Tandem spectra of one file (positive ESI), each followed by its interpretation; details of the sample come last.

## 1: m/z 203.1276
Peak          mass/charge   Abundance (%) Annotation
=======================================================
1             203.1279      88            C10H19O4+ precursor
2             185.0962      17
3             175.1118      22
4             175.0755      10
5             171.1015      13            C9H15O3+
6             161.0962      28
7             159.1169      9
8             157.1012      18
9             157.0860      54            C8H13O3+
10            153.1274      24
11            149.0962      12            C10H13O+
12            143.1066      10            C8H15O2+
13            143.0856      16
14            139.1118      100           C9H15O+
15            139.0756      11            C8H11O2+
16            125.0961      17            C8H13O+
17            121.1012      62            C9H13+
18            119.0857      9             C9H11+
19            111.1169      14            C8H15+
20            111.0805      12            C7H11O+
21            107.0855      14            C8H11+
22            97.1012       28            C7H13+
23            97.0648       15            C6H9O+
24            95.0856       14            C7H11+
25            93.0699       17            C7H9+
26            83.0855       23            C6H11+
27            81.0699       16            C6H9+
28            69.0700       35            C5H9+
-> Ion C10H19O4+, likely [M+H]+ of C10H18O4; structure open. Retention time: 997 s.

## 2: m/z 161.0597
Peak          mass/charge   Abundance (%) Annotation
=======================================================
1             161.0598      100           C10H9O2+ precursor
2             143.0857      2
3             133.1013      3
4             133.0649      45            C9H9O+
5             129.0546      2
6             119.0857      4
7             115.0544      1
8             105.0700      11            C8H9+
9             101.0599      2
10            91.0542       1
11            87.0441       1
-> The ion is C10H9O2+. Retention time: 997 s.

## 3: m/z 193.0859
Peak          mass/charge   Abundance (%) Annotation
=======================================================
1             193.0863      3             C11H13O3+ precursor
2             175.1118      4
3             165.1274      2
4             161.0961      6
5             161.0598      100           C10H9O2+
6             149.0961      3
7             147.1169      5
8             133.1012      4
9             133.0648      12            C9H9O+
10            119.0856      3
11            105.0699      4
-> The ion is C11H13O3+. Retention time: 996 s.

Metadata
Source given for the study: environmental samples
Extract: PPL solid-phase extraction
Method: laboratory 24
Material: algae extract 15% in marine DOM
Data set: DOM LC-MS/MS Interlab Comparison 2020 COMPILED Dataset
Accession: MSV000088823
